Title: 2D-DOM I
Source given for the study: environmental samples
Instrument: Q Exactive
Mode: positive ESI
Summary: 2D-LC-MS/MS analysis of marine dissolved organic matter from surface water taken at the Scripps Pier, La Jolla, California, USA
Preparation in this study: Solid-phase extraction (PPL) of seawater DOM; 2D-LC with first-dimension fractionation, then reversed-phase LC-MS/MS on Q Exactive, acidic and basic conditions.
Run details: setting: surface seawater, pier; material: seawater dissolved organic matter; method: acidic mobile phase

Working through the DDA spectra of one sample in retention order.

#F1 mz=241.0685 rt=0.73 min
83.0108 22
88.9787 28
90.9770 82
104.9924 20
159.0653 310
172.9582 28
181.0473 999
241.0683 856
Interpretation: Peaks explained: 181.0473 C7H10NaO4+, 159.0653 C7H11O4+. triacetin, CC(=O)OCC(COC(C)=O)OC(C)=O or a close isomer (C9H14O6, [M+Na]+). Likely class: Glycerolipids.
Candidates for C9H14O6 [M+Na]+, with the chance of each: 45% triacetin, CC(=O)OCC(COC(C)=O)OC(C)=O | 55% other

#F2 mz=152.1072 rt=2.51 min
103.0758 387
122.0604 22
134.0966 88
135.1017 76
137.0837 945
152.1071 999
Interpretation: Ion C9H14NO+, likely [M+H]+ of C9H13NO; structure open.

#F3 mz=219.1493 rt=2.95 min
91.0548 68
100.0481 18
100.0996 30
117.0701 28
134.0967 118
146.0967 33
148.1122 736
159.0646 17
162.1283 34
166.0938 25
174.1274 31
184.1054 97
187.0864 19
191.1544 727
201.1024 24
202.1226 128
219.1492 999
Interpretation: Ion C13H19N2O+, likely [M+H]+ of C13H18N2O; structure open.

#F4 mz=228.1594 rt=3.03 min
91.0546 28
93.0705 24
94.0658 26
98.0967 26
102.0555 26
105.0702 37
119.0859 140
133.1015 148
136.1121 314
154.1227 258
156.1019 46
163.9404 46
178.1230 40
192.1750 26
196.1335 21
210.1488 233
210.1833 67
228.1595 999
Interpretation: Fragment formulas: 210.1488 C12H20NO2+, 154.1227 C9H16NO+, 136.1121 C9H14N+, 133.1015 C10H13+. Ion C12H22NO3+, likely [M+H]+ of C12H21NO3; structure open.

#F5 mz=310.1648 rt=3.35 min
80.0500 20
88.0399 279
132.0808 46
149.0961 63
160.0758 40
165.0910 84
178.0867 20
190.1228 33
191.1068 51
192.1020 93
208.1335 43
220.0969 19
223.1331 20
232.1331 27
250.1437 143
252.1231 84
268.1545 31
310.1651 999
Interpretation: Peaks explained: 250.1437 C14H20NO3+, 192.1020 C11H14NO2+, 88.0399 C3H6NO2+. Ion formula C16H24NO5+; adduct and structure open.

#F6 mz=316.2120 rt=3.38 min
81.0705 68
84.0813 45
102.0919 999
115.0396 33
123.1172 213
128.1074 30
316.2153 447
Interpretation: Ion C16H30NO5+, likely [M+H]+ of C16H29NO5; structure open. Likely class: Fatty Acyls.
Candidates for C16H29NO5 [M+H]+, with the chance of each: 11% COC(=O)CCC(=O)OCCN1C(C)(C)CC(O)CC1(C)C | 3% CC1(C)CC(OC(=O)CCCC(=O)O)CC(C)(C)N1CCO (in silico) | 3% COC(=O)CCC(=O)OC1CC(C)(C)N(CCO)C(C)(C)C1 (in silico) | 83% other

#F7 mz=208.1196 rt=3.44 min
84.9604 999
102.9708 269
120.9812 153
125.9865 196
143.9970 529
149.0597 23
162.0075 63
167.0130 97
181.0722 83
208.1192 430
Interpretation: Not annotated.

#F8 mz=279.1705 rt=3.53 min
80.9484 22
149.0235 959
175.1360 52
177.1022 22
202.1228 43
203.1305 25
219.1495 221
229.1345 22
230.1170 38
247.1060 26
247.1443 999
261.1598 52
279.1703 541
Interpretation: Tentative composition C15H23N2O3+.

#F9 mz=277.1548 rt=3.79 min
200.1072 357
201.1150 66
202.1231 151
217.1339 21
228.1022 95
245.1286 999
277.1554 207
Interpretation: Tentative composition C15H21N2O3+.

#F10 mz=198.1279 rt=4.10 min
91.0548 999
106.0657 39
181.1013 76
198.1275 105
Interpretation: Assigned ions: 181.1013 C14H13+, 91.0548 C7H7+. Ion formula C14H16N+; adduct and structure open. Likely class: Benzene and substituted derivatives.

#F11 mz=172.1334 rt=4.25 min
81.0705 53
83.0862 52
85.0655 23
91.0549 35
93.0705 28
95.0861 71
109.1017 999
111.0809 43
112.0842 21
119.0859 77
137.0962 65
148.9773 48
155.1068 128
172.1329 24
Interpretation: Fragments: 155.1068 C9H15O2+, 137.0962 C9H13O+, 119.0859 C9H11+, 109.1017 C8H13+, 95.0861 C7H11+, 81.0705 C6H9+. Ion C9H18NO2+, likely [M+NH4]+ of C9H14O2; structure open.

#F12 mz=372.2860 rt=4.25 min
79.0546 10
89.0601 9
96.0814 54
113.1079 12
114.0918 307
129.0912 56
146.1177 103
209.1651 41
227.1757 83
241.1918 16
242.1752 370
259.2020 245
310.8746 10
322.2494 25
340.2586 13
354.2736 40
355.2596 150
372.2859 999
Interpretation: Ion C19H38N3O4+, likely [M+H]+ of C19H37N3O4; structure open.
Candidates for C19H37N3O4 [M+H]+, with the chance of each: 21% COC(=O)CCCCCNC(=O)CCCCCNC(=O)CCCCCN (in silico) | 79% other

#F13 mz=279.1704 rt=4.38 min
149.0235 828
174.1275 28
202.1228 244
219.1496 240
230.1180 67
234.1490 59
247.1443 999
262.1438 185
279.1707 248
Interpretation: Tentative composition C15H23N2O3+.

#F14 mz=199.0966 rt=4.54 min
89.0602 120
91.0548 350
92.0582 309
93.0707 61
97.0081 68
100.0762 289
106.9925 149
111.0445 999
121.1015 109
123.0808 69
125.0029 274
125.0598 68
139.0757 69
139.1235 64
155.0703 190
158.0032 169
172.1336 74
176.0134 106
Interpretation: Ion formula C10H15O4+; adduct and structure open.

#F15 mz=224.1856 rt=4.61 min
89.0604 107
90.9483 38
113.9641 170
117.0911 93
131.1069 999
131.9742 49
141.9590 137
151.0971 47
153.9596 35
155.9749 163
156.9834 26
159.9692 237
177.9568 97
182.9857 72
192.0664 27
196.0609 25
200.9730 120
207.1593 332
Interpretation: Fragments: 207.1593 C10H23O4+, 131.1069 C7H15O2+. Ion C10H26NO4+, likely [M+NH4]+ of C10H22O4; structure open. Likely class: Organooxygen compounds.
Candidates for C10H22O4 [M+NH4]+, with the chance of each: 14% COCC(C)OCC(C)OCC(C)O | 5% 3-[3-(3-methoxypropoxy)propoxy]propan-1-ol, COCCCOCCCOCCCO | 81% other

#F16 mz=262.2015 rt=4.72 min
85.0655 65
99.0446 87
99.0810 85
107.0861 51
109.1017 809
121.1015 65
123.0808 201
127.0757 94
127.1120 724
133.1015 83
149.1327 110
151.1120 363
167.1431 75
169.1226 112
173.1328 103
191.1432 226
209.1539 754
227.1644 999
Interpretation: Ion C13H28NO4+, likely [M+NH4]+ of C13H24O4; structure open.
Candidates for C13H24O4 [M+NH4]+, with the chance of each: 11% CC(=O)CCC(O)C1(C)CCC(C(C)(C)O)O1 | 89% other

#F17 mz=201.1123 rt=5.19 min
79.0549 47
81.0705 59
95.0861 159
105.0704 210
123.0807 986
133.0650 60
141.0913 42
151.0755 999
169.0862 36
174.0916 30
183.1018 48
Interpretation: Ion formula C10H17O4+; adduct and structure open.

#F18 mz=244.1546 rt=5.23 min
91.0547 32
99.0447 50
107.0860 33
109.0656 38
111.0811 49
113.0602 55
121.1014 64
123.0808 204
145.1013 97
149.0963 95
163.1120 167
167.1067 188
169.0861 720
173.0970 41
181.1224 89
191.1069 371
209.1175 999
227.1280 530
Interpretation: Ion C12H22NO4+, likely [M+NH4]+ of C12H18O4; structure open.

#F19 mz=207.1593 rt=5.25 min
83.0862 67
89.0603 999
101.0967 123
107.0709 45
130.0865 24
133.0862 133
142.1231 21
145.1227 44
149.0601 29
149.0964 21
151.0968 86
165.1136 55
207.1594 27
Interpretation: Triethylene glycol monobutyl ether, CCCCOCCOCCOCCO; C10H22O4, [M+H]+. No standard was run. Likely class: Organooxygen compounds.
Candidates for C10H22O4 [M+H]+, with the chance of each: 97% Triethylene glycol monobutyl ether, CCCCOCCOCCOCCO | 3% other

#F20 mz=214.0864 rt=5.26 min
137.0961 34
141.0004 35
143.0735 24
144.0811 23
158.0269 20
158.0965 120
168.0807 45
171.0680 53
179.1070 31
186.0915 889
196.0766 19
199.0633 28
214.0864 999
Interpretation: Ion formula C13H12NO2+; adduct and structure open.

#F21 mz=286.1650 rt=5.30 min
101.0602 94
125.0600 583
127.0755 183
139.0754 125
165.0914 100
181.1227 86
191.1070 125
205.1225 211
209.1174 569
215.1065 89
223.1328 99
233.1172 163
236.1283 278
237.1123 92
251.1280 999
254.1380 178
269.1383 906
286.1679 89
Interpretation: Ion formula C14H24NO5+; adduct and structure open.

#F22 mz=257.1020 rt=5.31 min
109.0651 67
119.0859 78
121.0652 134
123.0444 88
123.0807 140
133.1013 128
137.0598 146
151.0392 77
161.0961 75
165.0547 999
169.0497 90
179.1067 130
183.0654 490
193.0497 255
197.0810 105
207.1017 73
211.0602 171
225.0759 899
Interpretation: Main product ions: 225.0759 C11H13O5+, 193.0497 C10H9O4+, 183.0654 C9H11O4+, 165.0547 C9H9O3+. Ion C12H17O6+, likely [M+H]+ of C12H16O6; structure open.

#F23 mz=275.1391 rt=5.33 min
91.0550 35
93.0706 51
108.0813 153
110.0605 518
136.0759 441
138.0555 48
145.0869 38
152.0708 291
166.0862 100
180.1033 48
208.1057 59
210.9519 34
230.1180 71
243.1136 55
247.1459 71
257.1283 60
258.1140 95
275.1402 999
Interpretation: Ion formula C15H19N2O3+; adduct and structure open.

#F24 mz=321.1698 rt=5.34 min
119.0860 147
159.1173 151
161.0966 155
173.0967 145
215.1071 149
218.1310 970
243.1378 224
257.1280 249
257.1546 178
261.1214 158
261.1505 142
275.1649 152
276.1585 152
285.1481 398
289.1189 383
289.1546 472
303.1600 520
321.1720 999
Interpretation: Fragment formulas: 303.1600 C18H23O4+, 285.1481 C18H21O3+. Ion formula C18H25O5+; adduct and structure open.

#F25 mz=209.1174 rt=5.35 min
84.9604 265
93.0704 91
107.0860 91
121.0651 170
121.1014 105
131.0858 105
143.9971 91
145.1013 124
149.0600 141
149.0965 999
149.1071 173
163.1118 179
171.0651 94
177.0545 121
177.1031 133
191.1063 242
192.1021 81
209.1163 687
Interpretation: Main product ions: 191.1063 C12H15O2+, 163.1118 C11H15O+, 149.0965 C10H13O+. Ion formula C12H17O3+; adduct and structure open. Possibly formed in the source.

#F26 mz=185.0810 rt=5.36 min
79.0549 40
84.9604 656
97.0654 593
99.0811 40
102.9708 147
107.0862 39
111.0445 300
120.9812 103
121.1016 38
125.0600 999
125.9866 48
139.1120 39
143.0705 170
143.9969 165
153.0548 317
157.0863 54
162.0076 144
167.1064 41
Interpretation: Ion formula C9H13O4+; adduct and structure open.

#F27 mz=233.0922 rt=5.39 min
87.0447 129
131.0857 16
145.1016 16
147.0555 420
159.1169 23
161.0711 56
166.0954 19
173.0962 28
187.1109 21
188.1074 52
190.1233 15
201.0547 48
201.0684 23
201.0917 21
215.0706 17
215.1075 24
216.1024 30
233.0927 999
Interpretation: Ion C12H13N2O3+, likely [M+H]+ of C12H12N2O3; structure open.
Candidates for C12H12N2O3 [M+H]+, with the chance of each: 23% methyl 3-(4-oxoquinazolin-3-yl)propanoate, COC(=O)CCn1cnc2ccccc2c1=O | 77% other

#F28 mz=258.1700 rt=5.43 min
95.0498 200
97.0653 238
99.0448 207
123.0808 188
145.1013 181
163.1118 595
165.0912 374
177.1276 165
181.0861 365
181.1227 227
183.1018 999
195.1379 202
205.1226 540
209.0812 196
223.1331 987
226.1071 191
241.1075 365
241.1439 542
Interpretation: Ion formula C13H24NO4+; adduct and structure open.

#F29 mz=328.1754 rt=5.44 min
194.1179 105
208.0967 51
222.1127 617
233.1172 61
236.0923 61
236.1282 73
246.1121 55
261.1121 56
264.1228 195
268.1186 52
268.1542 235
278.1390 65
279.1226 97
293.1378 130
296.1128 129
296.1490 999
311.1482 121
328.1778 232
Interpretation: Ion formula C16H26NO6+; adduct and structure open.
